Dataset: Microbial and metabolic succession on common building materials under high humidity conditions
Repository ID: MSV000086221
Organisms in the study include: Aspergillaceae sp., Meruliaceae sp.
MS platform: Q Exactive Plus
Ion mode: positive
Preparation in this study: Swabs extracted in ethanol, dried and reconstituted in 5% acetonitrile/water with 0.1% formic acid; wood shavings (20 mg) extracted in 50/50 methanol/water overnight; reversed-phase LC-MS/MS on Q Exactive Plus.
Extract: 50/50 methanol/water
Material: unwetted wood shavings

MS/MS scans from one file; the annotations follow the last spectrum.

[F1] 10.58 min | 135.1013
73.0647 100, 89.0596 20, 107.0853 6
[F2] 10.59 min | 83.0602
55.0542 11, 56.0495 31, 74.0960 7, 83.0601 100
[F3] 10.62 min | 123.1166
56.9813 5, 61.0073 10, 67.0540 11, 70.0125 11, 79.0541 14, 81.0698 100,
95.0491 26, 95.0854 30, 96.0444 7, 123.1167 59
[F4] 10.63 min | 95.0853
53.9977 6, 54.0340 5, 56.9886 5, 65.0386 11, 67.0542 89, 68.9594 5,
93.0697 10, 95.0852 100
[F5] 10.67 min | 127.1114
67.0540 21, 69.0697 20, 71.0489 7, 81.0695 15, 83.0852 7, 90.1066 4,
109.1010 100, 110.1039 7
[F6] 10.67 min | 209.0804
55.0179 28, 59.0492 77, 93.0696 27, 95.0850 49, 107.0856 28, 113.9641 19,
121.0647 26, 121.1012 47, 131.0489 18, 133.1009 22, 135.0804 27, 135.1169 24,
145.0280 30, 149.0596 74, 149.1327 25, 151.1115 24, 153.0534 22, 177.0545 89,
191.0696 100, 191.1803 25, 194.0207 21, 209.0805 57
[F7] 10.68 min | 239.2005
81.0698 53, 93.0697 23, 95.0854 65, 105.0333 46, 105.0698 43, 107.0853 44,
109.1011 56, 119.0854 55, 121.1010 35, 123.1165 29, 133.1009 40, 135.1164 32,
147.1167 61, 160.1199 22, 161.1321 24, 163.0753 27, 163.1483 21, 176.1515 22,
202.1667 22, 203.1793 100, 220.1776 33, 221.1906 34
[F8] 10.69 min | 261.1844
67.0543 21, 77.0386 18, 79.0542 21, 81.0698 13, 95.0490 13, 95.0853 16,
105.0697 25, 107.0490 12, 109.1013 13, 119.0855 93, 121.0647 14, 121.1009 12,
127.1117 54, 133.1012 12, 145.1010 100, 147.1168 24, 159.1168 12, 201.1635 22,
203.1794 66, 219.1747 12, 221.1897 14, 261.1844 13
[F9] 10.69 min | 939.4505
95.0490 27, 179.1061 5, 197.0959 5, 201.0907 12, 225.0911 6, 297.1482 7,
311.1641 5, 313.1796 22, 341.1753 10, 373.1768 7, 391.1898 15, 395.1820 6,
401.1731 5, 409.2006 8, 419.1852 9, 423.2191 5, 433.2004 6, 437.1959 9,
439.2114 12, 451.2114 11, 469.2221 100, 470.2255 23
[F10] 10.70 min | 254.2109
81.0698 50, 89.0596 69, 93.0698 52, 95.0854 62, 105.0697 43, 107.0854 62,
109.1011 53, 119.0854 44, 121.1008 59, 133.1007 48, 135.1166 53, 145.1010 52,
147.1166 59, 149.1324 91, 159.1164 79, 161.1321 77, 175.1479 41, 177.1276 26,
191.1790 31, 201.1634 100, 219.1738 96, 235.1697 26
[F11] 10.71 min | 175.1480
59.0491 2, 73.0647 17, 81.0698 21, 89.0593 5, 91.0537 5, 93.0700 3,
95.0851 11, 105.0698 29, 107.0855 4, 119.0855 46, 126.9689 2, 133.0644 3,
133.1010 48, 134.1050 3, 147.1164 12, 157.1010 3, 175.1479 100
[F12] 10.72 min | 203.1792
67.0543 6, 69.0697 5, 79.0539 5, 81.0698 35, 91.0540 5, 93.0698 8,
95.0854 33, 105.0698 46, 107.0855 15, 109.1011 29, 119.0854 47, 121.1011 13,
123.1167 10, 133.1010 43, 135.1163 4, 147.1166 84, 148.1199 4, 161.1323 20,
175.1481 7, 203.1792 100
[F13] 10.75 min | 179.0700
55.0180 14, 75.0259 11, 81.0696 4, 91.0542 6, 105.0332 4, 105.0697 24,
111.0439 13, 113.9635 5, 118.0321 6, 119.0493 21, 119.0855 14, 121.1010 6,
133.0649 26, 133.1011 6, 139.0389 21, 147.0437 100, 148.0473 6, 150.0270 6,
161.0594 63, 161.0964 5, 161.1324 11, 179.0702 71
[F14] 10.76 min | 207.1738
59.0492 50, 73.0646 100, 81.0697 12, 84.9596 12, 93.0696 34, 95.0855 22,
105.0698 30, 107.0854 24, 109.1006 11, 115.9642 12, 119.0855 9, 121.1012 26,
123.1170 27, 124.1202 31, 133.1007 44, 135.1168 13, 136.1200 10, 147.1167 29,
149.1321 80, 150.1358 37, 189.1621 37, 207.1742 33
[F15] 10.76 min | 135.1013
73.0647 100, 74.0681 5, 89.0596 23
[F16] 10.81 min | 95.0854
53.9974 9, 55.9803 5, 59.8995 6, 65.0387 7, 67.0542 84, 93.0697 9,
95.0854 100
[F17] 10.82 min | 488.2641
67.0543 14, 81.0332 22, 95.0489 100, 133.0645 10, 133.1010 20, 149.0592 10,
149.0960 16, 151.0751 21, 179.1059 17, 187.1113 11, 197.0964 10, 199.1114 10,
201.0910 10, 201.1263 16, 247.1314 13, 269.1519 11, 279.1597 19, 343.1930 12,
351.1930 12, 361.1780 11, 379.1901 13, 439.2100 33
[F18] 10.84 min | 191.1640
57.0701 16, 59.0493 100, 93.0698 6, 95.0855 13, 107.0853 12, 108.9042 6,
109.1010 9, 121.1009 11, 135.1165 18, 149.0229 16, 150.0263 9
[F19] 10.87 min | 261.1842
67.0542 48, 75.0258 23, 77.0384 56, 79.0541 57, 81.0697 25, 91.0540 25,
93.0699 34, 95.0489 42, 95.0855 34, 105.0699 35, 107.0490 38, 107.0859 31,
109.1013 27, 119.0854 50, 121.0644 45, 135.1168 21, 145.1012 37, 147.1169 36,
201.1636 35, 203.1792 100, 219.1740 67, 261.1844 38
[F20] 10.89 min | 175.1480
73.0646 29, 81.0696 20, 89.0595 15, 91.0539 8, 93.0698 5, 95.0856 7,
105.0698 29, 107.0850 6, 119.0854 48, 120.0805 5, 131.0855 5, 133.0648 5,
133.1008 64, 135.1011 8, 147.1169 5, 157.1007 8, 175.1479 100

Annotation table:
F1 (135.1013): Composition C6H15O3+; not identified further. Likely class: Organooxygen compounds.
F2 (83.0602): Ion C4H7N2+, likely [M+H]+ of C4H6N2; structure open.
Chance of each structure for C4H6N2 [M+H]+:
Fomepizole, Cc1cn[nH]c1 (0.38)
4-methylimidazole, Cc1cnc[nH]1 (0.07)
other (0.55)
F3 (123.1166): Composition C9H15+; not identified further.
F4 (95.0853): Peaks explained: 67.0542 C5H7+, 65.0386 C5H5+. Composition C7H11+; not identified further.
F5 (127.1114): Composition C8H15O+; not identified further. Likely class: Organooxygen compounds. Possibly an in-source product of F8.
F6 (209.0804): Composition C11H13O4+; not identified further.
F7 (239.2005): Ion C15H27O2+, likely [M+H]+ of C15H26O2; structure open.
F8 (261.1844): Composition C17H25O2+; not identified further.
F9 (939.4505): No annotation.
F10 (254.2109): Ion C15H28NO2+, likely [M+NH4]+ of C15H24O2; structure open.
F11 (175.1480): Composition C13H19+; not identified further.
F12 (203.1792): Fragments: 147.1166 C11H15+, 119.0854 C9H11+. Composition C15H23+; not identified further.
F13 (179.0700): C10H10O3, [M+H]+: Coniferyl aldehyde or an isomer (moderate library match). COc1cc(C=CC=O)ccc1O
F14 (207.1738): Main product ions: 149.1321 C11H17+, 133.1007 C10H13+, 105.0698 C8H9+, 93.0696 C7H9+, 73.0646 C4H9O+, 59.0492 C3H7O+. Composition C14H23O+; not identified further.
F15 (135.1013): Composition C6H15O3+; not identified further.
F16 (95.0854): Composition C7H11+; not identified further.
F17 (488.2641): Ion C27H38NO7+, likely [M+NH4]+ of C27H34O7; structure open.
F18 (191.1640): Ion C10H23O3+, likely [M+H]+ of C10H22O3; structure open.
Chance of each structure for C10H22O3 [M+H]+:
1-(1-butoxypropan-2-yloxy)propan-2-ol, CCCCOCC(C)OCC(C)O (0.17)
3-(3-butoxypropoxy)propan-1-ol, CCCCOCCCOCCCO (in silico) (0.03)
other (0.80)
F19 (261.1842): Main product ions: 219.1740 C15H23O+, 203.1792 C15H23+, 119.0854 C9H11+, 79.0541 C6H7+, 77.0384 C6H5+, 67.0542 C5H7+. Composition C17H25O2+; not identified further.
F20 (175.1480): Fragment formulas: 133.1008 C10H13+, 119.0854 C9H11+. Composition C13H19+; not identified further.
